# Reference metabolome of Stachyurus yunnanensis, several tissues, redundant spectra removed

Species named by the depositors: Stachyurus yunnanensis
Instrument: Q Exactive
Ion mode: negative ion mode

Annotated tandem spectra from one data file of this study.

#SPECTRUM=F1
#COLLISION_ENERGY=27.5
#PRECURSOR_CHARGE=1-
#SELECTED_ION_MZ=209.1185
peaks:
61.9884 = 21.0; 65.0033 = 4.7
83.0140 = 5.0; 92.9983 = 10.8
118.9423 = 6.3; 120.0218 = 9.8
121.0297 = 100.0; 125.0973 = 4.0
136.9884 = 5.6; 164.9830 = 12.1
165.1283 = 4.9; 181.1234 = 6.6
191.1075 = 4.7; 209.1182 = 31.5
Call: Ion formula C12H17O3-; adduct and structure open.
Peak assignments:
209.1182 = precursor
191.1075 = C12H15O2- (loss of H2O)
181.1234 = C11H17O2- (loss of CO)
165.1283 = C11H17O- (loss of CO2)
125.0973 = C8H13O- (loss of C4H4O2)
121.0297 = C7H5O2- (loss of C5H12O)
83.0140 = C4H3O2-
65.0033 = C4HO-

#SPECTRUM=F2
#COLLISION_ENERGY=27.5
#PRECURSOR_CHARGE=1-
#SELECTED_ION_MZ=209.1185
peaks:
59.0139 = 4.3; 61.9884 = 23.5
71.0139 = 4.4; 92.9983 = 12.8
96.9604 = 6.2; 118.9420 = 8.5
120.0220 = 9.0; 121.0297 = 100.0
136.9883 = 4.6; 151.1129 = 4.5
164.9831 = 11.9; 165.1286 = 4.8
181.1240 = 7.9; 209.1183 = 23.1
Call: Ion formula C12H17O3-; adduct and structure open.
Peak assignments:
209.1183 = precursor
181.1240 = C11H17O2- (loss of CO)
165.1286 = C11H17O- (loss of CO2)
151.1129 = C10H15O- (loss of C2H2O2)
121.0297 = C7H5O2- (loss of C5H12O)
71.0139 = C3H3O2-
59.0139 = C2H3O2-

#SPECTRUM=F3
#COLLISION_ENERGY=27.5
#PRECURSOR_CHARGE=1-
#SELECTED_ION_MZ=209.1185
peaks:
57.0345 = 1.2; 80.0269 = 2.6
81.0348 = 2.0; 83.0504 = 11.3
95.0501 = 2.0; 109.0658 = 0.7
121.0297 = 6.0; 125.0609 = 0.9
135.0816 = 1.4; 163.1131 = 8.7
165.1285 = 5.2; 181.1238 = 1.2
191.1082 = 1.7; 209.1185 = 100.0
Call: Ion formula C12H17O3-; adduct and structure open.
Peak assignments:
209.1185 = precursor
191.1082 = C12H15O2- (loss of H2O)
181.1238 = C11H17O2- (loss of CO)
165.1285 = C11H17O- (loss of CO2)
163.1131 = C11H15O- (loss of CH2O2)
135.0816 = C9H11O- (loss of C3H6O2)
125.0609 = C7H9O2- (loss of C5H8O)
121.0297 = C7H5O2- (loss of C5H12O)
109.0658 = C7H9O-
95.0501 = C6H7O-
83.0504 = C5H7O-
81.0348 = C5H5O-
80.0269 = C5H4O-•
57.0345 = C3H5O-

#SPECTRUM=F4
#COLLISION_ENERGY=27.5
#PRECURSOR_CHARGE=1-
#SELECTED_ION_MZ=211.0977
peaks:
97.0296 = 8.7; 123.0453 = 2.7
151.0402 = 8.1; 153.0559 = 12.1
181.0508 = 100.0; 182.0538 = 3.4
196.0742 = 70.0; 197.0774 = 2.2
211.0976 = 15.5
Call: Ion formula C11H15O4-; adduct and structure open. Class: Phenols.
Peak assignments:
211.0976 = precursor
196.0742 = C10H12O4-•
181.0508 = C9H9O4- (loss of C2H6)
153.0559 = C8H9O3- (loss of C3H6O)
151.0402 = C8H7O3- (loss of C3H8O)
97.0296 = C5H5O2-

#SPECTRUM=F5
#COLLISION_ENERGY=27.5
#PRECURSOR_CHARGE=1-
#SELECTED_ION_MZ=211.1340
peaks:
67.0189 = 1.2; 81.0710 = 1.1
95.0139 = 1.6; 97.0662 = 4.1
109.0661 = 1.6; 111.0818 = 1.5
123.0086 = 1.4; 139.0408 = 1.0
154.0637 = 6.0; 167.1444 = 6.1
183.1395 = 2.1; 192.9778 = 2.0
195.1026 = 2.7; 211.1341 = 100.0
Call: Ion formula C12H19O3-; adduct and structure open.
Peak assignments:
211.1341 = precursor
195.1026 = C11H15O3- (loss of CH4)
183.1395 = C11H19O2- (loss of CO)
167.1444 = C11H19O- (loss of CO2)
154.0637 = C8H10O3-•
139.0408 = C7H7O3- (loss of C5H12)
111.0818 = C7H11O-
109.0661 = C7H9O-
97.0662 = C6H9O-
95.0139 = C5H3O2-
81.0710 = C6H9-
67.0189 = C4H3O-

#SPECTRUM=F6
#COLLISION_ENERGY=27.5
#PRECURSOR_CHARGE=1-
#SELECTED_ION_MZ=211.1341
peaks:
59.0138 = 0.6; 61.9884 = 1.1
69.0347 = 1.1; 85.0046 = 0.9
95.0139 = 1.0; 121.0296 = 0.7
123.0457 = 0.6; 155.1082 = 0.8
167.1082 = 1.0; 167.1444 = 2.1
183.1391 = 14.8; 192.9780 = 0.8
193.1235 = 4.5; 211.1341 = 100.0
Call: Ion formula C12H19O3-; adduct and structure open. Class: Fatty Acyls.
Peak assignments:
211.1341 = precursor
193.1235 = C12H17O2- (loss of H2O)
183.1391 = C11H19O2- (loss of CO)
167.1444 = C11H19O- (loss of CO2)
167.1082 = C10H15O2- (loss of C2H4O)
155.1082 = C9H15O2- (loss of C3H4O)
123.0457 = C7H7O2- (loss of C5H12O)
95.0139 = C5H3O2-
69.0347 = C4H5O-
59.0138 = C2H3O2-

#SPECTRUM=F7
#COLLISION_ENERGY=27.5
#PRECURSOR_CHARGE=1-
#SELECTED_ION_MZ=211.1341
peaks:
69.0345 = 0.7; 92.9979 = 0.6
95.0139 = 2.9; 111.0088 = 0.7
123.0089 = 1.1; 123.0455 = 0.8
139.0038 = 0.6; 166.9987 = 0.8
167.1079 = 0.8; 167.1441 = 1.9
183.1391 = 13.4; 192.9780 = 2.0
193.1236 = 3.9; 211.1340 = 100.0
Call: Ion formula C12H19O3-; adduct and structure open.
Peak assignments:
211.1340 = precursor
193.1236 = C12H17O2- (loss of H2O)
183.1391 = C11H19O2- (loss of CO)
167.1441 = C11H19O- (loss of CO2)
167.1079 = C10H15O2- (loss of C2H4O)
123.0455 = C7H7O2- (loss of C5H12O)
111.0088 = C5H3O3-
95.0139 = C5H3O2-
69.0345 = C4H5O-

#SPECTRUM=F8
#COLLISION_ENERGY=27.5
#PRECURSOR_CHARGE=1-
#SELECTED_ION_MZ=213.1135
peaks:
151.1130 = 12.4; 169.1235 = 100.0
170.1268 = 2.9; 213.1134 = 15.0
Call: Ion formula C11H17O4-; adduct and structure open.
Peak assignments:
213.1134 = precursor
169.1235 = C10H17O2- (loss of CO2)
151.1130 = C10H15O- (loss of CH2O3)

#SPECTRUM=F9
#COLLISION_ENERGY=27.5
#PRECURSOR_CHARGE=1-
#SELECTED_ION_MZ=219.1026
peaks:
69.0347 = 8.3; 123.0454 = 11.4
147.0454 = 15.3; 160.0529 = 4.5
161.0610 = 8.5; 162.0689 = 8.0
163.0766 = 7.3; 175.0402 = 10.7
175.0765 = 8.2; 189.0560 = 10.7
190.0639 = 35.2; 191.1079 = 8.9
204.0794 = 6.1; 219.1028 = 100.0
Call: C13H15O3-; most likely C13H16O3 as [M-H]-. No structure assigned.
Peak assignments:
219.1028 = precursor
204.0794 = C12H12O3-•
191.1079 = C12H15O2- (loss of CO)
190.0639 = C11H10O3-•
189.0560 = C11H9O3- (loss of C2H6)
175.0765 = C11H11O2- (loss of C2H4O)
175.0402 = C10H7O3- (loss of C3H8)
163.0766 = C10H11O2- (loss of C3H4O)
162.0689 = C10H10O2-•
161.0610 = C10H9O2- (loss of C3H6O)
160.0529 = C10H8O2-•
147.0454 = C9H7O2- (loss of C4H8O)
123.0454 = C7H7O2- (loss of C6H8O)
69.0347 = C4H5O-

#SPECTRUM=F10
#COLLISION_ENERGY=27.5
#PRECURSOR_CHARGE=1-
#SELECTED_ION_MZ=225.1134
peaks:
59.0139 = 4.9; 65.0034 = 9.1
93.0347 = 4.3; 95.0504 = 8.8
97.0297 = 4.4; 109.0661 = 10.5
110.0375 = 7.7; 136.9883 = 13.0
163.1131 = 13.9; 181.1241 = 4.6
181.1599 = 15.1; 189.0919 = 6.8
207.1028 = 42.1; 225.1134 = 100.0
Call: Ion formula C12H17O4-; adduct and structure open.
Peak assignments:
225.1134 = precursor
207.1028 = C12H15O3- (loss of H2O)
189.0919 = C12H13O2- (loss of 2 H2O)
181.1241 = C11H17O2- (loss of CO2)
163.1131 = C11H15O- (loss of CH2O3)
110.0375 = C6H6O2-•
109.0661 = C7H9O-
97.0297 = C5H5O2-
95.0504 = C6H7O-
93.0347 = C6H5O-
65.0034 = C4HO-
59.0139 = C2H3O2-

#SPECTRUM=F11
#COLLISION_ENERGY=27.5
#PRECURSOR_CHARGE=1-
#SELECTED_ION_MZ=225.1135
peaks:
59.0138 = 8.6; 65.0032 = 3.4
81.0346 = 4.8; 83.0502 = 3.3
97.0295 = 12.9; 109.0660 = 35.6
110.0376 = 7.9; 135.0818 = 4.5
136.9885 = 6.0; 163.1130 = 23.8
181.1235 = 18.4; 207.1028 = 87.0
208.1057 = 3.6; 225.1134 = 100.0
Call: Ion formula C12H17O4-; adduct and structure open.
Peak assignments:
225.1134 = precursor
207.1028 = C12H15O3- (loss of H2O)
181.1235 = C11H17O2- (loss of CO2)
163.1130 = C11H15O- (loss of CH2O3)
135.0818 = C9H11O- (loss of C3H6O3)
109.0660 = C7H9O-
97.0295 = C5H5O2-
81.0346 = C5H5O-
59.0138 = C2H3O2-

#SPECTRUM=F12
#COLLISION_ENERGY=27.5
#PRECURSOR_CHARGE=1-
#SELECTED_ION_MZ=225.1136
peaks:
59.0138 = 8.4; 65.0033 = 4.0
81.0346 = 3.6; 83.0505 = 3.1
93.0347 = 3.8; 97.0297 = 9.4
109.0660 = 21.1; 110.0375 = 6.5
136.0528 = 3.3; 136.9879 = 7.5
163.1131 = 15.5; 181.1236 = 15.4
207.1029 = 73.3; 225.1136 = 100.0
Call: Ion formula C12H17O4-; adduct and structure open.
Peak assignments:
225.1136 = precursor
207.1029 = C12H15O3- (loss of H2O)
181.1236 = C11H17O2- (loss of CO2)
163.1131 = C11H15O- (loss of CH2O3)
109.0660 = C7H9O-
97.0297 = C5H5O2-
93.0347 = C6H5O-
83.0505 = C5H7O-
81.0346 = C5H5O-
65.0033 = C4HO-
59.0138 = C2H3O2-

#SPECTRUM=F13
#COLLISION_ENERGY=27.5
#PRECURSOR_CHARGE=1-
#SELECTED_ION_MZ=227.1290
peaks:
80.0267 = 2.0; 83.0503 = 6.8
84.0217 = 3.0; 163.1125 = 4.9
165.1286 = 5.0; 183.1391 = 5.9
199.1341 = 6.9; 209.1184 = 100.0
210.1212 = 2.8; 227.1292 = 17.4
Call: Ion formula C12H19O4-; adduct and structure open.
Peak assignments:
227.1292 = precursor
209.1184 = C12H17O3- (loss of H2O)
199.1341 = C11H19O3- (loss of CO)
183.1391 = C11H19O2- (loss of CO2)
165.1286 = C11H17O- (loss of CH2O3)
163.1125 = C11H15O- (loss of CH2O2 + H2O)
83.0503 = C5H7O-

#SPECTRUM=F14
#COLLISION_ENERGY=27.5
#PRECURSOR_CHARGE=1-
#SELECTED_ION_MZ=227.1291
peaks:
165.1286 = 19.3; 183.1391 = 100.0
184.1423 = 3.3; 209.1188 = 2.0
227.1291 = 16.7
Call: Ion formula C12H19O4-; adduct and structure open.
Peak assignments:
227.1291 = precursor
183.1391 = C11H19O2- (loss of CO2)
165.1286 = C11H17O- (loss of CH2O3)

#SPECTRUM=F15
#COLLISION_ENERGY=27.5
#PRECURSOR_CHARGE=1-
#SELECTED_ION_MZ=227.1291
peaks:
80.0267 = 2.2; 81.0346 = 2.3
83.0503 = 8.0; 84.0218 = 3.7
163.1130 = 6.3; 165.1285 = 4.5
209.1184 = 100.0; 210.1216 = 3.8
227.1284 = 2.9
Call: Ion formula C12H19O4-; adduct and structure open.
Peak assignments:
227.1284 = precursor
209.1184 = C12H17O3- (loss of H2O)
165.1285 = C11H17O- (loss of CH2O3)
163.1130 = C11H15O- (loss of CH2O2 + H2O)
83.0503 = C5H7O-

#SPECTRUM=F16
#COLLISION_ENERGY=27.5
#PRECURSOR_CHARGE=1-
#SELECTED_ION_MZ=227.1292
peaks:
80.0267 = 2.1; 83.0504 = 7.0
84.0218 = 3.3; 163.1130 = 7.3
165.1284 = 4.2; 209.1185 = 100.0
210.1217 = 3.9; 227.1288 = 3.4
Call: Ion formula C12H19O4-; adduct and structure open.
Peak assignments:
227.1288 = precursor
209.1185 = C12H17O3- (loss of H2O)
165.1284 = C11H17O- (loss of CH2O3)
163.1130 = C11H15O- (loss of CH2O2 + H2O)
83.0504 = C5H7O-

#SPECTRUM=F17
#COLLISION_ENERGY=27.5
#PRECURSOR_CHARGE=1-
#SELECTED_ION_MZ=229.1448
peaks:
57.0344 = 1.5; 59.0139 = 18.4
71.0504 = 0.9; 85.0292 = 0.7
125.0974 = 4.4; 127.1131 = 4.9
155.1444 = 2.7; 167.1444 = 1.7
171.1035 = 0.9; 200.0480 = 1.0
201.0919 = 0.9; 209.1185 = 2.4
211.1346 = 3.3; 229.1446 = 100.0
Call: Ion formula C12H21O4-; adduct and structure open.
Peak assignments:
229.1446 = precursor
211.1346 = C12H19O3- (loss of H2O)
171.1035 = C9H15O3- (loss of C3H6O)
167.1444 = C11H19O- (loss of CH2O3)
155.1444 = C10H19O- (loss of C2H2O3)
127.1131 = C8H15O-
125.0974 = C8H13O-
71.0504 = C4H7O-
59.0139 = C2H3O2-
57.0344 = C3H5O-

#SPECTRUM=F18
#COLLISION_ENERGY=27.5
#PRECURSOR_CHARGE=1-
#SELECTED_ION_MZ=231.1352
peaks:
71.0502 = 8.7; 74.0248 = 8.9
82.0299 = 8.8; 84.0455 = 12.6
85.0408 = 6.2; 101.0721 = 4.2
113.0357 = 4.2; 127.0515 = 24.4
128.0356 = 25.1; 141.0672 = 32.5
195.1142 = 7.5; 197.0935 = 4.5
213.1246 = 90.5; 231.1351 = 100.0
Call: Ion formula C10H19N2O4-; adduct and structure open.
Peak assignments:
231.1351 = precursor
213.1246 = C10H17N2O3- (loss of H2O)
197.0935 = C9H13N2O3- (loss of CH6O)
195.1142 = C10H15N2O2- (loss of 2 H2O)
141.0672 = C6H9N2O2- (loss of C4H10O2)
128.0356 = C5H6NO3-
127.0515 = C5H7N2O2-
113.0357 = C4H5N2O2-
101.0721 = C4H9N2O-
85.0408 = C3H5N2O-
84.0455 = C4H6NO-
82.0299 = C4H4NO-
74.0248 = C2H4NO2-
71.0502 = C4H7O-

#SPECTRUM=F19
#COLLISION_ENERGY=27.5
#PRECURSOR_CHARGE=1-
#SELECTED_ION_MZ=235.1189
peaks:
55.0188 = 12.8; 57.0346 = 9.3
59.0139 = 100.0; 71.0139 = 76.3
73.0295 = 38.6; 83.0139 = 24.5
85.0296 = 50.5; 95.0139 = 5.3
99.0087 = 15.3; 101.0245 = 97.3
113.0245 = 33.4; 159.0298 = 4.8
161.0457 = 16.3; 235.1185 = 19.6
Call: C10H19O6-; most likely C10H20O6 as [M-H]-. No structure assigned.
Peak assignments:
235.1185 = precursor
161.0457 = C6H9O5- (loss of C4H10O)
113.0245 = C5H5O3-
101.0245 = C4H5O3-
99.0087 = C4H3O3-
95.0139 = C5H3O2-
85.0296 = C4H5O2-
83.0139 = C4H3O2-
73.0295 = C3H5O2-
71.0139 = C3H3O2-
59.0139 = C2H3O2-
57.0346 = C3H5O-
55.0188 = C3H3O-
Possible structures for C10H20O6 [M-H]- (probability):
2-(hydroxymethyl)-6-(2-methylpropoxy)oxane-3,4,5-triol, CC(C)COC1OC(CO)C(O)C(O)C1O (8%)
Butyl-a-glucopyranoside, CCCCOC1OC(CO)C(O)C(O)C1O (5%)
2,5-bis(hydroxymethyl)-2-(2-methylpropoxy)oxolane-3,4-diol, CC(C)COC1(CO)OC(CO)C(O)C1O (3%)
none of these (84%)

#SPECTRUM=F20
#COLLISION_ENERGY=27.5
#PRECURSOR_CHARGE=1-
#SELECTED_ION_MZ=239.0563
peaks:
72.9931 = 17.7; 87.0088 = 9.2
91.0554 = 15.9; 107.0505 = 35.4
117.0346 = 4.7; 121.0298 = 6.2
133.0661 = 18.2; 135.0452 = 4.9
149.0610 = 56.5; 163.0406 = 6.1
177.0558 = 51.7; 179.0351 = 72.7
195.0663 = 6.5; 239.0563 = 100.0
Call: Level 2: Eucomic acid | C11H12O6 | [M-H]- | O=C(O)CC(O)(Cc1ccc(O)cc1)C(=O)O.
Peak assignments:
239.0563 = precursor
195.0663 = C10H11O4- (loss of CO2)
179.0351 = C9H7O4- (loss of C2H4O2)
177.0558 = C10H9O3- (loss of CH2O3)
149.0610 = C9H9O2- (loss of C2H2O4)
135.0452 = C8H7O2-
133.0661 = C9H9O-
121.0298 = C7H5O2-
107.0505 = C7H7O-
87.0088 = C3H3O3-

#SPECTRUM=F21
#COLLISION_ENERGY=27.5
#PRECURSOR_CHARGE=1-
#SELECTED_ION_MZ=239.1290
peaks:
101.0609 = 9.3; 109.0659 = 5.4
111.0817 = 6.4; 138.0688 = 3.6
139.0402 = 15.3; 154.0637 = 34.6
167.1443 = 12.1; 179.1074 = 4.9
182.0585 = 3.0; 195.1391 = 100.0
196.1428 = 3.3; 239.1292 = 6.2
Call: Ion formula C13H19O4-; adduct and structure open.
Peak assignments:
239.1292 = precursor
195.1391 = C12H19O2- (loss of CO2)
179.1074 = C11H15O2- (loss of C2H4O2)
167.1443 = C11H19O- (loss of C2O3)
154.0637 = C8H10O3-•
139.0402 = C7H7O3-
111.0817 = C7H11O-
109.0659 = C7H9O-
101.0609 = C5H9O2-

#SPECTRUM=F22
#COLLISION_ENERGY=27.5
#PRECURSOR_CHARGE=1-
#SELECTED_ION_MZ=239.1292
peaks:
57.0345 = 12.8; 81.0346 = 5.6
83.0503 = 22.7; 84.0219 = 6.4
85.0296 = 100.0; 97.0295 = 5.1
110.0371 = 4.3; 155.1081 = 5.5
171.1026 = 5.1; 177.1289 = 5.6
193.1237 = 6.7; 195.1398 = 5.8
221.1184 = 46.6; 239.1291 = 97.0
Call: Ion formula C13H19O4-; adduct and structure open.
Peak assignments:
239.1291 = precursor
221.1184 = C13H17O3- (loss of H2O)
195.1398 = C12H19O2- (loss of CO2)
193.1237 = C12H17O2- (loss of CH2O2)
177.1289 = C12H17O- (loss of CH2O3)
171.1026 = C9H15O3- (loss of C4H4O)
155.1081 = C9H15O2- (loss of C4H4O2)
97.0295 = C5H5O2-
85.0296 = C4H5O2-
83.0503 = C5H7O-
81.0346 = C5H5O-
57.0345 = C3H5O-

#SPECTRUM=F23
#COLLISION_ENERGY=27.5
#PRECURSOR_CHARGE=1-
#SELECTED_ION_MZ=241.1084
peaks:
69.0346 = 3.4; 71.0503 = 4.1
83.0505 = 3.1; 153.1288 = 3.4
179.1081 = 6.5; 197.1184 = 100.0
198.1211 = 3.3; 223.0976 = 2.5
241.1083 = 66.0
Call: Ion formula C12H17O5-; adduct and structure open.
Peak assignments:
241.1083 = precursor
197.1184 = C11H17O3- (loss of CO2)
179.1081 = C11H15O2- (loss of CH2O3)
71.0503 = C4H7O-

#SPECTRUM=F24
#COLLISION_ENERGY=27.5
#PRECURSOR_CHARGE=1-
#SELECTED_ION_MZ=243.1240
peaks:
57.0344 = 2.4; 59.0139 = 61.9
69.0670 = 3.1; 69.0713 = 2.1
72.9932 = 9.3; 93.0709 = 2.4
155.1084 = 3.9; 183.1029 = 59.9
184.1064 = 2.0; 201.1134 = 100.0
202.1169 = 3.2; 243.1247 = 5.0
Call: Ion formula C12H19O5-; adduct and structure open.
Peak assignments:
243.1247 = precursor
201.1134 = C10H17O4- (loss of C2H2O)
183.1029 = C10H15O3- (loss of C2H4O2)
72.9932 = C2HO3-
59.0139 = C2H3O2-

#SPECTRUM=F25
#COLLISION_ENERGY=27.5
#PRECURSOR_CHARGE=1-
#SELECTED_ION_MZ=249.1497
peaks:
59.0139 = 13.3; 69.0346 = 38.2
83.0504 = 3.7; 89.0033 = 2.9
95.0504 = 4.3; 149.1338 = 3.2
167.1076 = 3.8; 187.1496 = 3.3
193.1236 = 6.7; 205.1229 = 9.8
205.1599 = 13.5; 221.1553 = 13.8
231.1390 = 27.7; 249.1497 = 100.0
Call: C15H21O3-; most likely C15H22O3 as [M-H]-. No structure assigned. Class: Fatty Acyls.
Peak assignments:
249.1497 = precursor
231.1390 = C15H19O2- (loss of H2O)
221.1553 = C14H21O2- (loss of CO)
205.1599 = C14H21O- (loss of CO2)
205.1229 = C13H17O2- (loss of C2H4O)
193.1236 = C12H17O2- (loss of C3H4O)
187.1496 = C14H19- (loss of CH2O3)
167.1076 = C10H15O2- (loss of C5H6O)
149.1338 = C11H17-
95.0504 = C6H7O-
83.0504 = C5H7O-
69.0346 = C4H5O-
59.0139 = C2H3O2-

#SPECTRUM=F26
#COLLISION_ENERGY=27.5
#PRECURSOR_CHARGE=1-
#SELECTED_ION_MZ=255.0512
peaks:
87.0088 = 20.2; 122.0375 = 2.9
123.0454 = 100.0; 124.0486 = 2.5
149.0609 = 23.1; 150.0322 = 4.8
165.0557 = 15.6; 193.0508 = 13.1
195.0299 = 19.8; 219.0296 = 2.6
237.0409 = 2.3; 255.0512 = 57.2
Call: Ion formula C11H11O7-; adduct and structure open.
Peak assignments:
255.0512 = precursor
195.0299 = C9H7O5- (loss of C2H4O2)
193.0508 = C10H9O4- (loss of CH2O3)
165.0557 = C9H9O3- (loss of C2H2O4)
149.0609 = C9H9O2-
123.0454 = C7H7O2-
87.0088 = C3H3O3-

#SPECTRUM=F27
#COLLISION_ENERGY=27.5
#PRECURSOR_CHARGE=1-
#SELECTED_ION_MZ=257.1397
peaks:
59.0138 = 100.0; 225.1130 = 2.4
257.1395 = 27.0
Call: C13H21O5-; most likely C13H22O5 as [M-H]-. No structure assigned.
Peak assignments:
257.1395 = precursor
59.0138 = C2H3O2-

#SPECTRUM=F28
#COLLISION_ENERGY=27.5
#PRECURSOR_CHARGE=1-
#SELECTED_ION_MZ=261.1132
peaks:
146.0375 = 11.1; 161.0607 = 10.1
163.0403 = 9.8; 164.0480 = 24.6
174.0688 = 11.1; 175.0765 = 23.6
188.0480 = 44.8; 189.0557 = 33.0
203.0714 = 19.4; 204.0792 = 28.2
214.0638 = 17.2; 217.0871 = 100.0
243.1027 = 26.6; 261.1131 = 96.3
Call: Ion formula C15H17O4-; adduct and structure open.
Peak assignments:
261.1131 = precursor
243.1027 = C15H15O3- (loss of H2O)
217.0871 = C13H13O3- (loss of C2H4O)
214.0638 = C13H10O3-•
204.0792 = C12H12O3-•
203.0714 = C12H11O3- (loss of C3H6O)
189.0557 = C11H9O3- (loss of C4H8O)
188.0480 = C11H8O3-•
175.0765 = C11H11O2- (loss of C4H6O2)
174.0688 = C11H10O2-•
164.0480 = C9H8O3-•
163.0403 = C9H7O3- (loss of C6H10O)
161.0607 = C10H9O2-
146.0375 = C9H6O2-•

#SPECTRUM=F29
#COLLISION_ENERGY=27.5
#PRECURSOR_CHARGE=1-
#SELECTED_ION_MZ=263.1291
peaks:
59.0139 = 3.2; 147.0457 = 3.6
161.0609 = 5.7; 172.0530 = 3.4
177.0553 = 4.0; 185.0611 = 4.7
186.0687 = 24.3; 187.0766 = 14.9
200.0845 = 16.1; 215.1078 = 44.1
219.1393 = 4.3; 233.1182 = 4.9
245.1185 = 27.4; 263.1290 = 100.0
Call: Ion formula C15H19O4-; adduct and structure open.
Peak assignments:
263.1290 = precursor
245.1185 = C15H17O3- (loss of H2O)
233.1182 = C14H17O3- (loss of CH2O)
219.1393 = C14H19O2- (loss of CO2)
215.1078 = C14H15O2- (loss of CH4O2)
200.0845 = C13H12O2-•
187.0766 = C12H11O2- (loss of C3H8O2)
186.0687 = C12H10O2-•
185.0611 = C12H9O2- (loss of C3H10O2)
177.0553 = C10H9O3- (loss of C5H10O)
161.0609 = C10H9O2-
147.0457 = C9H7O2-
59.0139 = C2H3O2-

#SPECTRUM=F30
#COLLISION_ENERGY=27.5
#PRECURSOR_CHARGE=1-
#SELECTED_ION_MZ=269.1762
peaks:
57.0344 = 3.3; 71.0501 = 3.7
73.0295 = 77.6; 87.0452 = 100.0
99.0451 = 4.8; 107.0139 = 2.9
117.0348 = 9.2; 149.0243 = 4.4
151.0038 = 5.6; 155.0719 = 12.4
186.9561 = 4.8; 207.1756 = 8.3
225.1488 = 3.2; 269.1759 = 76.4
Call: C15H25O4-; most likely C15H26O4 as [M-H]-. No structure assigned.
Peak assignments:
269.1759 = precursor
207.1756 = C14H23O- (loss of CH2O3)
155.0719 = C8H11O3-
117.0348 = C8H5O-
99.0451 = C5H7O2-
87.0452 = C4H7O2-
73.0295 = C3H5O2-

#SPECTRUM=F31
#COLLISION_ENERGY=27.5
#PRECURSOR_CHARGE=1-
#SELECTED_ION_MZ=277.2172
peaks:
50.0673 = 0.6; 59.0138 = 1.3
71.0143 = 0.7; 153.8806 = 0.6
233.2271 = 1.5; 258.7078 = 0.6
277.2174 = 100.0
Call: Ion formula C18H29O2-; adduct and structure open.
Peak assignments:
277.2174 = precursor
233.2271 = C17H29- (loss of CO2)
71.0143 = C3H3O2-
59.0138 = C2H3O2-

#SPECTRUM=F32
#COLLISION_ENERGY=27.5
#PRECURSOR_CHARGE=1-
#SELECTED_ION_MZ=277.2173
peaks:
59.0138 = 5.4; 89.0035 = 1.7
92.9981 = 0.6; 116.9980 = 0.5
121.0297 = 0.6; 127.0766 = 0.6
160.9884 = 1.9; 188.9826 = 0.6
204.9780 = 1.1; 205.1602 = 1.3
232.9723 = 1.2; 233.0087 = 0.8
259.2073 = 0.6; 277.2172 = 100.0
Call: Ion formula C18H29O2-; adduct and structure open.
Peak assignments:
277.2172 = precursor
259.2073 = C18H27O- (loss of H2O)
205.1602 = C14H21O- (loss of C4H8O)
127.0766 = C7H11O2-
121.0297 = C7H5O2-
59.0138 = C2H3O2-

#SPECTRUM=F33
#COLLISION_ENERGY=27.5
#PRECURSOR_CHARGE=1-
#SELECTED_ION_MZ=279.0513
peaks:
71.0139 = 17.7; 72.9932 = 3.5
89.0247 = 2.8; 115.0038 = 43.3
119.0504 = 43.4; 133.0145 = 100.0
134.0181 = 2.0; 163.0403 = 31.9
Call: Ion formula C13H11O7-; adduct and structure open. Class: Cinnamic acids and derivatives.
Peak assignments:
163.0403 = C9H7O3-
133.0145 = C4H5O5-
119.0504 = C8H7O-
115.0038 = C4H3O4-
71.0139 = C3H3O2-
